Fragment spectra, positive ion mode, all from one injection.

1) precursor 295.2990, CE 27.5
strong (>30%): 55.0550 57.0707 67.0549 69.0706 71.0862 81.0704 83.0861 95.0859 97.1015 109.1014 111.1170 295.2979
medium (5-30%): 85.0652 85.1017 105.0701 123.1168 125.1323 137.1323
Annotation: Ion formula C20H39O+; adduct and structure open. (p = 0.99).
Peaks: m/z 55.0550 C4H7+; m/z 57.0707 C4H9+; m/z 67.0549 C5H7+; m/z 69.0706 C5H9+; m/z 71.0862 C5H11+; m/z 81.0704 C6H9+; m/z 83.0861 C6H11+; m/z 85.0652 C5H9O+; m/z 85.1017 C6H13+; m/z 95.0859 C7H11+; m/z 97.1015 C7H13+ (loss of C13H26O); m/z 109.1014 C8H13+ (loss of C12H26O); m/z 111.1170 C8H15+ (loss of C12H24O); m/z 123.1168 C9H15+ (loss of C11H24O); m/z 125.1323 C9H17+ (loss of C11H22O); m/z 137.1323 C10H17+ (loss of C10H22O); m/z 295.2979 C20H39O+ (precursor)

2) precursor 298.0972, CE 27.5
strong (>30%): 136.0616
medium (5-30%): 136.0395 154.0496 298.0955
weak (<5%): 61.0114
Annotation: 5'-methylthioadenosine, C11H15N5O3S, [M+H]+, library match (level 2). SMILES CSCC1OC(n2cnc3c(N)ncnc32)C(O)C1O. Class: 5-deoxyribonucleosides.
Peaks: m/z 61.0114 C2H5S+; m/z 136.0616 C5H6N5+ protonated adenine; m/z 298.0955 C11H16N5O3S+ (precursor)

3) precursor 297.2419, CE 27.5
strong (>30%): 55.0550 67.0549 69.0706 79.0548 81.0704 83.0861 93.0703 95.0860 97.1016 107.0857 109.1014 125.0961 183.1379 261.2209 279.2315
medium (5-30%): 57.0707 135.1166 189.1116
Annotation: Ion formula C18H33O3+; adduct and structure open. (p = 1.00).
Peaks: m/z 55.0550 C4H7+; m/z 57.0707 C4H9+; m/z 67.0549 C5H7+; m/z 69.0706 C5H9+; m/z 79.0548 C6H7+; m/z 81.0704 C6H9+; m/z 83.0861 C6H11+; m/z 93.0703 C7H9+; m/z 95.0860 C7H11+; m/z 97.1016 C7H13+; m/z 107.0857 C8H11+ (loss of C10H22O3); m/z 109.1014 C8H13+ (loss of C10H20O3); m/z 125.0961 C8H13O+ (loss of C10H20O2); m/z 135.1166 C10H15+ (loss of C8H18O3); m/z 183.1379 C11H19O2+ (loss of C7H14O); m/z 261.2209 C18H29O+ (loss of 2 H2O); m/z 279.2315 C18H31O2+ (loss of H2O)

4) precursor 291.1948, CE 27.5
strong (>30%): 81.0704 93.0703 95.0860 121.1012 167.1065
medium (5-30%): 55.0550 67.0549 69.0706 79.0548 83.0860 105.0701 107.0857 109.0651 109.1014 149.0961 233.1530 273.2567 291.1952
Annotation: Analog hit: FA 18:4 | [M+H]+ | delta +13.9793 | +O -H2. Formula C18H26O3, [M+H]+. The formula is firmer than the structure.
Peaks: m/z 55.0550 C4H7+; m/z 67.0549 C5H7+; m/z 69.0706 C5H9+; m/z 79.0548 C6H7+; m/z 81.0704 C6H9+; m/z 83.0860 C6H11+; m/z 93.0703 C7H9+ (loss of C11H18O3); m/z 95.0860 C7H11+ (loss of C11H16O3); m/z 105.0701 C8H9+ (loss of C10H18O3); m/z 107.0857 C8H11+ (loss of C10H16O3); m/z 109.0651 C7H9O+ (loss of C11H18O2); m/z 109.1014 C8H13+ (loss of C10H14O3); m/z 121.1012 C9H13+ (loss of C9H14O3); m/z 149.0961 C10H13O+ (loss of C8H14O2); m/z 167.1065 C10H15O2+ (loss of C8H12O); m/z 291.1952 C18H27O3+ (precursor)

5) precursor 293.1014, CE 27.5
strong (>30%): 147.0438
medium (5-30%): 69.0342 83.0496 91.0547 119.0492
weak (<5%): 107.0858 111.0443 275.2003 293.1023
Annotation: Ion formula C15H17O6+; adduct and structure open. Class: Cinnamic acids and derivatives. (p = 0.99).
Peaks: m/z 69.0342 C4H5O+; m/z 83.0496 C5H7O+; m/z 91.0547 C7H7+; m/z 107.0858 C8H11+ (loss of C7H6O6); m/z 111.0443 C6H7O2+ (loss of C9H10O4); m/z 119.0492 C8H7O+ (loss of C7H10O5); m/z 147.0438 C9H7O2+ (loss of C6H10O4); m/z 293.1023 C15H17O6+ (precursor)

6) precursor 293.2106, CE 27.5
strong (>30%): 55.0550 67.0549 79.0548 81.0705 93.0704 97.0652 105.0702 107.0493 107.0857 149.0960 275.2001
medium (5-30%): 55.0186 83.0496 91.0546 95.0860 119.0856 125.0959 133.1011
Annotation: Ion formula C18H29O3+; adduct and structure open. Class: Fatty Acyls. (p = 1.00).
Peaks: m/z 55.0186 C3H3O+; m/z 55.0550 C4H7+; m/z 67.0549 C5H7+; m/z 79.0548 C6H7+; m/z 81.0705 C6H9+; m/z 83.0496 C5H7O+; m/z 91.0546 C7H7+; m/z 93.0704 C7H9+; m/z 95.0860 C7H11+ (loss of C11H18O3); m/z 97.0652 C6H9O+ (loss of C12H20O2); m/z 105.0702 C8H9+ (loss of C10H20O3); m/z 107.0493 C7H7O+ (loss of C11H22O2); m/z 107.0857 C8H11+ (loss of C10H18O3); m/z 119.0856 C9H11+ (loss of C9H18O3); m/z 125.0959 C8H13O+ (loss of C10H16O2); m/z 133.1011 C10H13+ (loss of C8H16O3); m/z 149.0960 C10H13O+ (loss of C8H16O2); m/z 275.2001 C18H27O2+ (loss of H2O)

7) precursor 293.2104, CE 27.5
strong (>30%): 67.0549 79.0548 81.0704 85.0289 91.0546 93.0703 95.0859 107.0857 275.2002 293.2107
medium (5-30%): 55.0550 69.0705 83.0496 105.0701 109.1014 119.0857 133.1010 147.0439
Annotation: Ion formula C18H29O3+; adduct and structure open. Class: Fatty Acyls. (p = 1.00).
Peaks: m/z 55.0550 C4H7+; m/z 67.0549 C5H7+; m/z 69.0705 C5H9+; m/z 79.0548 C6H7+; m/z 81.0704 C6H9+; m/z 83.0496 C5H7O+; m/z 85.0289 C4H5O2+; m/z 91.0546 C7H7+; m/z 93.0703 C7H9+; m/z 95.0859 C7H11+ (loss of C11H18O3); m/z 105.0701 C8H9+ (loss of C10H20O3); m/z 107.0857 C8H11+ (loss of C10H18O3); m/z 109.1014 C8H13+ (loss of C10H16O3); m/z 119.0857 C9H11+ (loss of C9H18O3); m/z 133.1010 C10H13+ (loss of C8H16O3); m/z 147.0439 C9H7O2+ (loss of C9H22O); m/z 275.2002 C18H27O2+ (loss of H2O); m/z 293.2107 C18H29O3+ (precursor)

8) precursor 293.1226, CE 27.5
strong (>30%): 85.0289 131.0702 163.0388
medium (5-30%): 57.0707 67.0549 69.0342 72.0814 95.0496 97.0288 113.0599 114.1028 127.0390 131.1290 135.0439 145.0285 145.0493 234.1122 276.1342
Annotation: Ion C12H21O8+, likely [M+H]+ of C12H20O8; structure open. (p = 0.97).
Peaks: m/z 57.0707 C4H9+; m/z 67.0549 C5H7+; m/z 69.0342 C4H5O+; m/z 85.0289 C4H5O2+; m/z 95.0496 C6H7O+ (loss of C6H14O7); m/z 97.0288 C5H5O2+ (loss of C7H16O6); m/z 113.0599 C6H9O2+ (loss of C6H12O6); m/z 127.0390 C6H7O3+ (loss of C6H14O5); m/z 131.0702 C6H11O3+ (loss of C6H10O5); m/z 135.0439 C8H7O2+ (loss of C4H14O6); m/z 145.0285 C9H5O2+ (loss of C3H16O6); m/z 145.0493 C6H9O4+ (loss of C6H12O4); m/z 163.0388 C9H7O3+ (loss of C3H14O5)
Possible structures for C12H20O8 [M+H]+ (probability): CC1(C)COC(=O)C1OC1OC(CO)C(O)C(O)C1O: 0.16; none of these: 0.84

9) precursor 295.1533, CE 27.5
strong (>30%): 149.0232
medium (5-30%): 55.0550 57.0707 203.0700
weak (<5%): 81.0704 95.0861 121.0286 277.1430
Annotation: Ion C16H23O5+, likely [M+H]+ of C16H22O5; structure open. (p = 0.99).
Peaks: m/z 55.0550 C4H7+; m/z 57.0707 C4H9+; m/z 81.0704 C6H9+; m/z 149.0232 C8H5O3+ (loss of C8H18O2); m/z 277.1430 C16H21O4+ (loss of H2O)

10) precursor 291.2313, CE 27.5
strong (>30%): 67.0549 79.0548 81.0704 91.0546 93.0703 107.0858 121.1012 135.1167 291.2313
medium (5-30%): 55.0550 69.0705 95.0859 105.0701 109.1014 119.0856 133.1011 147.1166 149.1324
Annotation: Ion formula C19H31O2+; adduct and structure open. Class: Fatty Acyls. (p = 1.00).
Peaks: m/z 55.0550 C4H7+; m/z 67.0549 C5H7+; m/z 69.0705 C5H9+; m/z 79.0548 C6H7+; m/z 81.0704 C6H9+; m/z 91.0546 C7H7+; m/z 93.0703 C7H9+ (loss of C12H22O2); m/z 95.0859 C7H11+ (loss of C12H20O2); m/z 105.0701 C8H9+ (loss of C11H22O2); m/z 107.0858 C8H11+ (loss of C11H20O2); m/z 109.1014 C8H13+ (loss of C11H18O2); m/z 119.0856 C9H11+ (loss of C10H20O2); m/z 121.1012 C9H13+ (loss of C10H18O2); m/z 133.1011 C10H13+ (loss of C9H18O2); m/z 135.1167 C10H15+ (loss of C9H16O2); m/z 147.1166 C11H15+ (loss of C8H16O2); m/z 149.1324 C11H17+ (loss of C8H14O2); m/z 291.2313 C19H31O2+ (precursor)

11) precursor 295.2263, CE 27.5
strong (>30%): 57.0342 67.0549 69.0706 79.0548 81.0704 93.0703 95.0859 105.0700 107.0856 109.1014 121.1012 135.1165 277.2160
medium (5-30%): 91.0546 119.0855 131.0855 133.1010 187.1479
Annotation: Ion formula C18H31O3+; adduct and structure open. (p = 1.00).
Peaks: m/z 57.0342 C3H5O+; m/z 67.0549 C5H7+; m/z 69.0706 C5H9+; m/z 79.0548 C6H7+; m/z 81.0704 C6H9+; m/z 91.0546 C7H7+; m/z 93.0703 C7H9+; m/z 95.0859 C7H11+; m/z 105.0700 C8H9+ (loss of C10H22O3); m/z 107.0856 C8H11+ (loss of C10H20O3); m/z 109.1014 C8H13+ (loss of C10H18O3); m/z 119.0855 C9H11+ (loss of C9H20O3); m/z 121.1012 C9H13+ (loss of C9H18O3); m/z 131.0855 C10H11+ (loss of C8H20O3); m/z 133.1010 C10H13+ (loss of C8H18O3); m/z 135.1165 C10H15+ (loss of C8H16O3); m/z 277.2160 C18H29O2+ (loss of H2O)

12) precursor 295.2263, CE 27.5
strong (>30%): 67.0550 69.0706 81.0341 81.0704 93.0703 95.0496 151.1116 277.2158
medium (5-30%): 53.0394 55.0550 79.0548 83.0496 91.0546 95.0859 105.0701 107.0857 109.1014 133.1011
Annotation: Ion formula C18H31O3+; adduct and structure open. (p = 1.00).
Peaks: m/z 53.0394 C4H5+; m/z 55.0550 C4H7+; m/z 67.0550 C5H7+; m/z 69.0706 C5H9+; m/z 79.0548 C6H7+; m/z 81.0341 C5H5O+; m/z 81.0704 C6H9+; m/z 83.0496 C5H7O+; m/z 91.0546 C7H7+; m/z 93.0703 C7H9+; m/z 95.0496 C6H7O+; m/z 95.0859 C7H11+; m/z 105.0701 C8H9+ (loss of C10H22O3); m/z 107.0857 C8H11+ (loss of C10H20O3); m/z 109.1014 C8H13+ (loss of C10H18O3); m/z 133.1011 C10H13+ (loss of C8H18O3); m/z 151.1116 C10H15O+ (loss of C8H16O2); m/z 277.2158 C18H29O2+ (loss of H2O)

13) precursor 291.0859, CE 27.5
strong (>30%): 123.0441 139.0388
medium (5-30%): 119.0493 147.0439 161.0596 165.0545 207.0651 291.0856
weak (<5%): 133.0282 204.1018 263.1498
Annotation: [M+H]+, C15H14O6, Oc1cc(O)c2c(c1)OC(c1ccc(O)c(O)c1)C(O)C2, epicatechin [level 2] Could also be 3`,4,4`,5,7-Pentahydroxyflavan (Oc1cc(O)c2c(c1)OC(c1ccc(O)c(O)c1)CC2O). Compound class: Phenylpropanoids and polyketides > Flavonoids.
Peaks: m/z 119.0493 C8H7O+ (loss of C7H8O5); m/z 123.0441 C7H7O2+ (loss of C8H8O4); m/z 139.0388 C7H7O3+ (loss of C8H8O3); m/z 147.0439 C9H7O2+ (loss of C6H8O4); m/z 161.0596 C10H9O2+ (loss of C5H6O4); m/z 165.0545 C9H9O3+ (loss of C6H6O3); m/z 207.0651 C11H11O4+ (loss of C4H4O2); m/z 291.0856 C15H15O6+ (precursor)

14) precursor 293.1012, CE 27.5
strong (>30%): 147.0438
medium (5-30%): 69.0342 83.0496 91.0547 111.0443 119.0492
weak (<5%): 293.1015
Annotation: Ion formula C15H17O6+; adduct and structure open. Class: Cinnamic acids and derivatives. (p = 0.99).
Peaks: m/z 69.0342 C4H5O+; m/z 83.0496 C5H7O+; m/z 91.0547 C7H7+; m/z 111.0443 C6H7O2+ (loss of C9H10O4); m/z 119.0492 C8H7O+ (loss of C7H10O5); m/z 147.0438 C9H7O2+ (loss of C6H10O4); m/z 293.1015 C15H17O6+ (precursor)

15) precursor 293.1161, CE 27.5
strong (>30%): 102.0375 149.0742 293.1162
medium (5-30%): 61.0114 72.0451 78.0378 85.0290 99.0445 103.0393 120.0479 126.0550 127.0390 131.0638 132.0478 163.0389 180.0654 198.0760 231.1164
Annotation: Ion formula C11H21N2O5S+; adduct and structure open. (p = 0.91).
Peaks: m/z 61.0114 C2H5S+; m/z 72.0451 C3H6NO+; m/z 78.0378 C2H8NS+; m/z 85.0290 C4H5O2+; m/z 99.0445 C5H7O2+ (loss of C6H14N2O3S); m/z 102.0375 C4H8NS+ (loss of C7H13NO5); m/z 103.0393 C4H7O3+ (loss of C7H14N2O2S); m/z 120.0479 C4H10NOS+ (loss of C7H11NO4); m/z 126.0550 C6H8NO2+ (loss of C5H13NO3S); m/z 127.0390 C6H7O3+ (loss of C5H14N2O2S); m/z 131.0638 C5H11N2S+ (loss of C6H10O5); m/z 132.0478 C5H10NOS+ (loss of C6H11NO4); m/z 149.0742 C5H13N2OS+ (loss of C6H8O4); m/z 163.0389 C9H7O3+ (loss of C2H14N2O2S); m/z 180.0654 C9H10NO3+ (loss of C2H11NO2S); m/z 198.0760 C9H12NO4+ (loss of C2H9NOS); m/z 231.1164 C10H19N2O2S+ (loss of CH2O3); m/z 293.1162 C11H21N2O5S+ (precursor)

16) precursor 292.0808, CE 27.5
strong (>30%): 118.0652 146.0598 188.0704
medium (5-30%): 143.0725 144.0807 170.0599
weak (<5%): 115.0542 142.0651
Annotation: Ion C14H14NO6+, likely [M+H]+ of C14H13NO6; structure open. Class: Indoles and derivatives. (p = 0.93).
Peaks: m/z 118.0652 C8H8N+ (loss of C6H6O6); m/z 142.0651 C10H8N+ (loss of C4H6O6); m/z 144.0807 C10H10N+ (loss of C4H4O6); m/z 146.0598 C9H8NO+ (loss of C5H6O5); m/z 170.0599 C11H8NO+ (loss of C3H6O5); m/z 188.0704 C11H10NO2+ (loss of C3H4O4)

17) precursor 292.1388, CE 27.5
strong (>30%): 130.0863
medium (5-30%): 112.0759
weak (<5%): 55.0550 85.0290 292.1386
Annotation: Ion formula C12H22NO7+; adduct and structure open. Class: Organooxygen compounds. (p = 1.00).
Peaks: m/z 85.0290 C4H5O2+; m/z 112.0759 C6H10NO+ (loss of C6H12O6); m/z 130.0863 C6H12NO2+ (loss of C6H10O5); m/z 292.1386 C12H22NO7+ (precursor)

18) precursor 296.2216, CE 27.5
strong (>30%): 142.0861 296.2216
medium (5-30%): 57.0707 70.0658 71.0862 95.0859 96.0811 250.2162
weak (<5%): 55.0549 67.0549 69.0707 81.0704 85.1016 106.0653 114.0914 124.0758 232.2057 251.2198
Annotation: Ion C17H30NO3+, likely [M+H]+ of C17H29NO3; structure open. Class: Carboxylic acids and derivatives. (p = 0.75).
Peaks: m/z 57.0707 C4H9+; m/z 67.0549 C5H7+; m/z 70.0658 C4H8N+; m/z 71.0862 C5H11+; m/z 81.0704 C6H9+; m/z 85.1016 C6H13+; m/z 95.0859 C7H11+; m/z 96.0811 C6H10N+; m/z 106.0653 C7H8N+ (loss of C10H22O3); m/z 114.0914 C6H12NO+ (loss of C11H18O2); m/z 124.0758 C7H10NO+ (loss of C10H20O2); m/z 142.0861 C7H12NO2+ (loss of C10H18O); m/z 232.2057 C16H26N+ (loss of CH2O2 + H2O); m/z 250.2162 C16H28NO+ (loss of CH2O2); m/z 296.2216 C17H30NO3+ (precursor)

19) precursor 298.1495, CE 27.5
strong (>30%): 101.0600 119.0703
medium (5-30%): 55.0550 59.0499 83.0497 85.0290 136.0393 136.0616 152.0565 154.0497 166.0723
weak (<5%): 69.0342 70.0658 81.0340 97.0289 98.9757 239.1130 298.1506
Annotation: Ion C11H24NO8+, likely [M+NH4]+ of C11H20O8; structure open. (p = 0.93).
Peaks: m/z 55.0550 C4H7+; m/z 59.0499 C3H7O+; m/z 83.0497 C5H7O+; m/z 85.0290 C4H5O2+; m/z 101.0600 C5H9O2+ (loss of C6H15NO6); m/z 119.0703 C5H11O3+ (loss of C6H13NO5); m/z 152.0565 C4H10NO5+ (loss of C7H14O3); m/z 154.0497 C7H8NO3+ (loss of C4H16O5); m/z 298.1506 C11H24NO8+ (precursor)

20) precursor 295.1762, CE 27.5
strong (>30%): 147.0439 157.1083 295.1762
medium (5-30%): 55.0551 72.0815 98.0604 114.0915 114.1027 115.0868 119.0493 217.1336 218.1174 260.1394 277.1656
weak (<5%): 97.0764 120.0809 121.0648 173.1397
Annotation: Ion C14H23N4O3+, likely [M+H]+ of C14H22N4O3; structure open. (p = 0.97).
Peaks: m/z 55.0551 C4H7+; m/z 72.0815 C4H10N+; m/z 97.0764 C5H9N2+ (loss of C9H14N2O3); m/z 98.0604 C5H8NO+ (loss of C9H15N3O2); m/z 114.0915 C6H12NO+ (loss of C8H11N3O2); m/z 114.1027 C5H12N3+ (loss of C9H11NO3); m/z 115.0868 C5H11N2O+ (loss of C9H12N2O2); m/z 119.0493 C8H7O+ (loss of C6H16N4O2); m/z 120.0809 C8H10N+ (loss of C6H13N3O3); m/z 121.0648 C8H9O+ (loss of C6H14N4O2); m/z 147.0439 C9H7O2+ (loss of C5H16N4O); m/z 157.1083 C6H13N4O+ (loss of C8H10O2); m/z 173.1397 C7H17N4O+ (loss of C7H6O2); m/z 217.1336 C13H17N2O+ (loss of CH6N2O2); m/z 218.1174 C13H16NO2+ (loss of CH7N3O); m/z 260.1394 C14H18N3O2+ (loss of H2O + NH3); m/z 277.1656 C14H21N4O2+ (loss of H2O); m/z 295.1762 C14H23N4O3+ (precursor)

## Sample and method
Species named by the depositors: Ziziphus jujuba
Instrument: Q Exactive
Title: Reference metabolome of Ziziphus jujuba, several tissues, redundant spectra removed
